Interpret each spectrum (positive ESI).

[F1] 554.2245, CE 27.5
85.0290 27 C4H5O2+
107.0495 32 C7H7O+
109.0288 20 C6H5O2+
123.0443 21 C7H7O2+
141.0546 66 C7H9O3+
148.0756 27 C9H10NO+
211.0965 52 C11H15O4+
244.0970 52 C14H14NO3+
272.1277 22 C16H18NO3+
314.1389 21 C18H20NO4+
342.1339 20 C19H20NO5+
374.1597 81 C20H24NO6+ (loss of C6H12O6)
392.1700 100 C20H26NO7+ (loss of C6H10O5)
554.2230 59 precursor
-> Ion C26H36NO12+, likely [M+H]+ of C26H35NO12; structure open.
Structure candidates for C26H35NO12 [M+H]+, most likely first: C=CC1C(OC2OC(CO)C(O)C(O)C2O)OC=C(C(=O)OC)C1CCNC(Cc1ccc(O)cc1)C(=O)O (in silico) 0.15; not listed 0.85

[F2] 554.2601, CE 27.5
85.0290 5 C4H5O2+
137.0596 7 C8H9O2+
150.0677 7
151.0754 35 C9H11O2+
163.0755 9 C10H11O2+
165.0911 36 C10H13O2+
177.0910 9 C11H13O2+
189.0910 14 C12H13O2+
241.1220 7 C16H17O2+
269.1172 7 C17H17O3+
299.1278 7 C18H19O4+
301.1434 19 C18H21O4+
327.1589 19 C20H23O4+
345.1696 100 C20H25O5+
-> C27H36O11, [M+NH4]+, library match (level 2). SMILES COc1ccc(C2Oc3c(OC)cc(CCCO)cc3C2COC2OC(CO)C(O)C(O)C2O)cc1OC No standard was run, so an isomer is possible.

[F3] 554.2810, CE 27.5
55.0551 15 C4H7+
69.0343 19 C4H5O+
83.0498 29 C5H7O+
85.0290 16 C4H5O2+
87.0447 16 C4H7O2+
97.0289 16 C5H5O2+
107.0861 7 C8H11+
109.1015 6 C8H13+
115.0393 19 C5H7O3+
123.0808 8 C8H11O+
133.0497 19 C5H9O4+
207.1381 6 C13H19O2+
225.1485 100 C13H21O3+
357.1905 6 C18H29O7+ (loss of C6H15NO6)
-> Ion C24H44NO13+, likely [M+NH4]+ of C24H40O13; structure open.

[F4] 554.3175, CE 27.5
69.0707 7 C5H9+
81.0706 11 C6H9+
83.0862 6 C6H11+
85.0291 7 C4H5O2+
93.0705 8 C7H9+
95.0861 25 C7H11+
107.0860 18 C8H11+
121.1014 31 C9H13+
135.1168 5 C10H15+
137.0598 44 C8H9O2+
177.1638 100 C13H21+
195.1744 12 C13H23O+
205.0859 9 C12H13O3+
225.1485 6 C13H21O3+
-> Ion C25H48NO12+, likely [M+NH4]+ of C25H44O12; structure open.

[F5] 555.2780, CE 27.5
67.0550 1 C5H7+
69.0701 1
79.0548 1 C6H7+
91.0547 1 C7H7+
153.0182 11 C7H5O4+
184.0727 1
198.9521 1
275.0730 1
335.0947 20 C11H20NaO10+
508.1466 1
555.2769 100 precursor
-> Ion C26H44NaO11+, likely [M+Na]+ of C26H44O11; structure open.

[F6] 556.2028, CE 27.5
57.0343 3
65.0394 2
69.0343 9 C4H5O+
73.0292 2
85.0290 7 C4H5O2+
87.0446 5 C4H7O2+
91.0548 100 C7H7+
97.0289 10 C5H5O2+
107.0495 13 C7H7O+
115.0393 9 C5H7O3+
133.0497 9 C5H9O4+
150.0756 1
167.0336 1
245.0810 7 C14H13O4+
-> Ion C25H34NO13+, likely [M+NH4]+ of C25H30O13; structure open.
Structure candidates for C25H30O13 [M+NH4]+, most likely first: O=C(OCc1ccccc1)c1cc(O)ccc1OC1OC(COC2OCC(O)C(O)C2O)C(O)C(O)C1O (in silico) 0.08; O=C(OCc1ccccc1)c1c(O)cccc1OC1OC(COC2OCC(O)C(O)C2O)C(O)C(O)C1O (in silico) 0.05; O=C(OCc1ccccc1)c1ccc(OC2OC(COC3OCC(O)C(O)C3O)C(O)C(O)C2O)cc1O 0.04; not listed 0.83

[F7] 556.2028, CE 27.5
57.0344 5 C3H5O+
65.0395 2
69.0343 16 C4H5O+
85.0290 12 C4H5O2+
87.0447 12 C4H7O2+
91.0548 100 C7H7+
92.0581 1
97.0289 15 C5H5O2+
107.0495 2
115.0393 19 C5H7O3+
127.0393 2
133.0496 26 C5H9O4+
145.0495 2
245.0811 9 C14H13O4+
-> Ion C25H34NO13+, likely [M+NH4]+ of C25H30O13; structure open.
Structure candidates for C25H30O13 [M+NH4]+, most likely first: O=C(OCc1ccccc1)c1cc(O)ccc1OC1OC(COC2OCC(O)C(O)C2O)C(O)C(O)C1O (in silico) 0.08; O=C(OCc1ccccc1)c1c(O)cccc1OC1OC(COC2OCC(O)C(O)C2O)C(O)C(O)C1O (in silico) 0.05; O=C(OCc1ccccc1)c1ccc(OC2OC(COC3OCC(O)C(O)C3O)C(O)C(O)C2O)cc1O 0.04; not listed 0.83

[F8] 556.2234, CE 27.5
55.0551 12 C4H7+
69.0343 11 C4H5O+
81.0705 21 C6H9+
85.0290 22 C4H5O2+
97.0290 11 C5H5O2+
109.0651 47 C7H9O+
123.0806 10 C8H11O+
137.0597 26 C8H9O2+
151.0754 33 C9H11O2+
179.0703 100 C10H11O3+
197.0808 50 C10H13O4+
209.1536 33 C13H21O2+
215.0915 81 C10H15O5+
341.1218 11
-> Ion C22H38NO15+, likely [M+NH4]+ of C22H34O15; structure open. Likely class: Prenol lipids.

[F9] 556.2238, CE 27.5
55.0550 4 C4H7+
81.0705 20 C6H9+
95.0860 5 C7H11+
105.0702 6 C8H9+
109.0652 42 C7H9O+
123.0809 6 C8H11O+
133.0648 11 C9H9O+
137.0597 13 C8H9O2+
151.0754 36 C9H11O2+
161.0598 9 C10H9O2+
179.0703 78 C10H11O3+
197.0808 38 C10H13O4+
215.0915 100 C10H15O5+
341.1227 8
-> Ion C22H38NO15+, likely [M+NH4]+ of C22H34O15; structure open. Likely class: Prenol lipids.

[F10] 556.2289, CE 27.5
96.0812 24 C6H10N+
110.0968 48 C7H12N+
120.0809 35 C8H10N+
138.0914 50 C8H12NO+
166.0863 100 C9H12NO2+
265.0971 34 C16H13N2O2+
293.0917 21 C17H13N2O3+
295.1079 28 C17H15N2O3+
339.0969 29
359.1231 47
371.1238 23 C19H19N2O6+ (loss of C9H15NO3)
464.1819 37 C25H26N3O6+ (loss of C3H8O3)
492.1763 96 C26H26N3O7+ (loss of C2H8O2)
524.2040 35 C27H30N3O8+ (loss of CH4O)
-> Ion C28H34N3O9+, likely [M+H]+ of C28H33N3O9; structure open.

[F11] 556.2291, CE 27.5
96.0813 23 C6H10N+
108.0810 21 C7H10N+
110.0968 46 C7H12N+
120.0810 31 C8H10N+
138.0913 52 C8H12NO+
166.0863 100 C9H12NO2+
265.0969 29 C16H13N2O2+
281.0920 22 C16H13N2O3+
293.0916 21
339.0972 27 C18H15N2O5+
359.1230 47
464.1814 28 C25H26N3O6+ (loss of C3H8O3)
492.1761 79 C26H26N3O7+ (loss of C2H8O2)
524.2025 38 C27H30N3O8+ (loss of CH4O)
-> Ion C28H34N3O9+, likely [M+H]+ of C28H33N3O9; structure open. Likely class: Tetrapyrroles and derivatives.

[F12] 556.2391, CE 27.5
129.0700 13 C10H9+
131.0493 16 C9H7O+
137.0598 100 C8H9O2+
157.0650 15 C11H9O+
163.0756 9 C10H11O2+
175.0754 22 C11H11O2+
187.0753 27 C12H11O2+
189.0911 29 C12H13O2+
217.0858 8 C13H13O3+
219.1017 8 C13H15O3+
291.1007 8
311.1274 12
323.1276 12
341.1383 23
-> Level 2: C26H34O12 | [M+NH4]+ | OC1C(O)C(CO)OC(Oc2ccc(C3OCC(C(O)c4ccc(O)c(OC)c4)C3CO)cc2OC)C1O Stereochemistry is not determined.

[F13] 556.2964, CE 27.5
55.0551 12 C4H7+
69.0342 10 C4H5O+
83.0862 12
85.0290 9 C4H5O2+
97.0288 10 C5H5O2+
107.0859 12 C8H11+
115.0393 11 C5H7O3+
121.1014 18 C9H13+
133.0498 10 C5H9O4+
151.1116 16 C10H15O+
167.1432 19 C11H19O+
191.1430 9 C13H19O+
209.1536 100 C13H21O2+
227.1641 8 C13H23O3+
-> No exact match. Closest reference: a known compound, CC(C=CC1(O)C(C)CC(=O)CC1(C)C)OC1OC(COC2OCC(O)C(O)C2O)C(O)C(O)C1O ([M+NH4]+ 538.2858), shifted by +18.0106 (+H2O). (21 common, 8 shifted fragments) Ion formula C24H46NO13+. The link is tentative.

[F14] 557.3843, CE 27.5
55.0551 61 C4H7+
67.0551 54 C5H7+
79.0549 64 C6H7+
81.0706 100 C6H9+
91.0548 73 C7H7+
93.0705 54 C7H9+
105.0704 83 C8H9+
119.0857 85 C9H11+
131.0858 44 C10H11+
133.1013 96 C10H13+
147.1169 79 C11H15+
213.1639 61 C16H21+
231.1743 97 C16H23O+
291.1955 92 C18H27O3+
-> The ion is C34H53O6+.

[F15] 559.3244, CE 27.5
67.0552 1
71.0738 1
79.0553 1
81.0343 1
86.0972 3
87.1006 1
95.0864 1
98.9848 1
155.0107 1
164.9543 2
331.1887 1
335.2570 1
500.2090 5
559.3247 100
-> Unassigned.

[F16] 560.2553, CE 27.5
57.0344 20 C3H5O+
69.0343 82 C4H5O+
69.0707 9 C5H9+
85.0291 72 C4H5O2+
87.0447 54 C4H7O2+
97.0290 79 C5H5O2+
111.0809 13 C7H11O+
115.0393 98 C5H7O3+
127.0392 15 C6H7O3+
133.0497 100 C5H9O4+
145.0497 26 C6H9O4+
163.0603 14 C6H11O5+
259.0811 20 C11H15O7+
295.1023 27 C11H19O9+
-> Ion C22H42NO15+, likely [M+NH4]+ of C22H38O15; structure open.

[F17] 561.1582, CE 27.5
69.0339 2
91.0544 2
95.0494 2
107.0493 2
127.0388 2
159.0054 6 C7H4NaO3+
185.0430 2
229.0685 2
287.0545 2
317.0843 38 C11H18NaO9+
321.0574 8
441.1364 25 C18H26NaO11+ (loss of C7H4O2)
453.1003 74 C18H22NaO12+ (loss of C7H8O)
561.1573 100 precursor
-> Ion C25H30NaO13+, likely [M+Na]+ of C25H30O13; structure open.

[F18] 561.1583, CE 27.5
69.0343 2
91.0549 2
95.0498 2
98.9758 4
143.0020 2
159.0063 7 C7H4NaO3+
163.0388 2
185.0423 2
255.0862 3
317.0842 38 C11H18NaO9+
321.0580 8 C13H14NaO8+
453.1003 82 C18H22NaO12+ (loss of C7H8O)
454.1032 2
561.1572 100 precursor
-> Ion C25H30NaO13+, likely [M+Na]+ of C25H30O13; structure open.

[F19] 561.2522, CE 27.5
69.0343 1 C4H5O+
85.0292 1 C4H5O2+
87.0447 1 C4H7O2+
97.0291 1 C5H5O2+
115.0393 1 C5H7O3+
133.0497 1 C5H9O4+
134.0531 1
275.0738 1 C9H16NaO8+
333.0805 1 C11H18NaO10+
335.0949 17 C11H20NaO10+
429.2120 1 C21H33O9+ (loss of C3H9NaO4)
503.2089 4
543.2411 1
561.2520 100 precursor
-> Ion C24H42NaO13+, likely [M+Na]+ of C24H42O13; structure open.
Structure candidates for C24H42O13 [M+Na]+, most likely first: CC(O)C=CC1(O)C(C)(C)CC(OC2OC(COC3OCC(O)C(O)C3O)C(O)C(O)C2O)CC1(C)O 0.13; not listed 0.87

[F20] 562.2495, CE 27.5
95.0497 47 C6H7O+
107.0495 37 C7H7O+
117.0702 49 C9H9+
121.0286 73 C7H5O2+
145.0648 74 C10H9O+
149.0232 33 C8H5O3+
163.0754 40 C10H11O2+
173.0598 76 C11H9O2+
191.0702 100 C11H11O3+
219.0651 57 C12H11O4+
237.0754 51 C12H13O5+
305.1384 36 C17H21O5+
333.1328 33
351.1438 52 C18H23O7+
-> Ion C25H40NO13+, likely [M+NH4]+ of C25H36O13; structure open.

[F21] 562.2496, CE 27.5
95.0497 48 C6H7O+
107.0496 38 C7H7O+
117.0702 52 C9H9+
121.0287 63 C7H5O2+
145.0648 68 C10H9O+
149.0234 36 C8H5O3+
163.0754 38 C10H11O2+
173.0598 68 C11H9O2+
191.0702 100 C11H11O3+
219.0652 46 C12H11O4+
237.0756 57 C12H13O5+
305.1381 46 C17H21O5+
323.1493 25 C17H23O6+
351.1436 48 C18H23O7+
-> Ion C25H40NO13+, likely [M+NH4]+ of C25H36O13; structure open.

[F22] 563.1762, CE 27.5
79.0550 5 C6H7+
89.0391 9 C7H5+
95.0497 6 C6H7O+
107.0495 11 C7H7O+
109.0288 11 C6H5O2+
117.0338 9 C8H5O+
135.0441 24 C8H7O2+
145.0285 13 C9H5O2+
163.0390 100 C9H7O3+
165.0547 41 C9H9O3+
167.0701 5 C9H11O3+
177.0547 13 C10H9O3+
209.0810 6 C11H13O4+
337.0918 5 C16H17O8+
-> The ion is C27H31O13+.

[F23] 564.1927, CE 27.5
85.0291 20 C4H5O2+
131.0491 15 C9H7O+
178.0863 24 C10H12NO2+
191.0703 20 C11H11O3+
219.0653 20 C12H11O4+
222.1125 54 C12H16NO3+
260.0682 23 C14H12O5+•
275.0912 100 C15H15O5+
277.0704 17 C14H13O6+
282.1339 22 C14H20NO5+
312.1437 14
319.0811 36
337.0918 96 C16H17O8+
402.1759 87 C18H28NO9+ (loss of C5H6O6)
-> The ion is C23H34NO15+.

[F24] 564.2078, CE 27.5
79.0549 4
97.0653 18 C6H9O+
123.0441 5 C7H7O2+
153.0182 88 C7H5O4+
163.0388 10 C9H7O3+
166.0263 10 C8H6O4+•
171.0288 17 C7H7O5+
179.0339 12 C9H7O4+
215.0706 5 C13H11O3+
259.0964 8 C15H15O4+
287.0543 6
355.1541 7 C21H23O5+
367.1176 8 C21H19O6+ (loss of C6H15NO6)
385.1278 100 C21H21O7+ (loss of C6H13NO5)
-> Ion C27H34NO12+, likely [M+NH4]+ of C27H30O12; structure open.

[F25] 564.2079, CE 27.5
85.0291 5 C4H5O2+
139.0390 9 C7H7O3+
153.0182 100 C7H5O4+
161.0598 7 C10H9O2+
171.0289 4
189.0909 9 C12H13O2+
217.0861 4 C13H13O3+
259.0966 11 C15H15O4+
295.0596 4
325.1070 27 C19H17O5+
339.1226 4 C20H19O5+
341.1031 3
367.1175 5 C21H19O6+ (loss of C6H15NO6)
385.1279 6 C21H21O7+ (loss of C6H13NO5)
-> Ion C27H34NO12+, likely [M+NH4]+ of C27H30O12; structure open.

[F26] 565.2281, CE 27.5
55.0551 13 C4H7+
161.0598 13 C10H9O2+
173.0597 90 C11H9O2+
199.0753 18 C13H11O2+
201.0545 42 C12H9O3+
213.0546 15 C13H9O3+
217.0495 83 C12H9O4+
227.0701 17 C14H11O3+
311.1276 18 C19H19O4+
313.1431 27
329.1380 100 C19H21O5+
337.1431 25 C21H21O4+
355.1538 73 C21H23O5+
373.1643 32 C21H25O6+ (loss of C7H12O6)
-> The ion is C28H37O12+.

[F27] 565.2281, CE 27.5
55.0551 13 C4H7+
161.0598 13 C10H9O2+
173.0597 90 C11H9O2+
199.0753 18 C13H11O2+
201.0545 42 C12H9O3+
213.0546 15 C13H9O3+
217.0495 83 C12H9O4+
227.0701 17 C14H11O3+
311.1276 18 C19H19O4+
313.1431 27
329.1380 100 C19H21O5+
337.1431 25 C21H21O4+
355.1538 73 C21H23O5+
373.1643 32 C21H25O6+ (loss of C7H12O6)
-> The ion is C28H37O12+.

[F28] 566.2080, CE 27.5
85.0291 21 C4H5O2+
107.0496 21 C7H7O+
118.0654 30 C8H8N+
122.0602 100 C7H8NO+
140.0342 40 C6H6NO3+
146.0600 33 C9H8NO+
165.0548 19 C9H9O3+
172.0394 24 C10H6NO2+
174.0549 34 C10H8NO2+
182.0813 23 C9H12NO3+
192.0657 25 C10H10NO3+
210.0762 32 C10H12NO4+
224.0916 76 C11H14NO4+
242.1022 67 C11H16NO5+
-> The ion is C23H36NO15+.

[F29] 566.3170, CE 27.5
69.0343 31 C4H5O+
71.0499 33 C4H7O+
81.0706 36 C6H9+
95.0860 37 C7H11+
105.0702 39 C8H9+
107.0859 31 C8H11+
115.0392 28 C5H7O3+
125.0962 32 C8H13O+
133.0495 31 C5H9O4+
133.1013 74 C10H13+
143.1067 77 C8H15O2+
149.1325 33 C11H17+
167.1430 100 C11H19O+
219.1744 85 C15H23O+
-> Ion C26H48NO12+, likely [M+NH4]+ of C26H44O12; structure open.

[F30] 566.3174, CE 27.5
69.0343 25 C4H5O+
71.0499 26 C4H7O+
81.0705 39 C6H9+
93.0704 24 C7H9+
105.0702 61 C8H9+
107.0859 26 C8H11+
119.0857 22 C9H11+
125.0963 42 C8H13O+
133.1012 91 C10H13+
143.1067 100 C8H15O2+
147.1168 26 C11H15+
167.1431 34 C11H19O+
219.1743 98 C15H23O+
237.1847 24 C15H25O2+
-> Ion C26H48NO12+, likely [M+NH4]+ of C26H44O12; structure open.
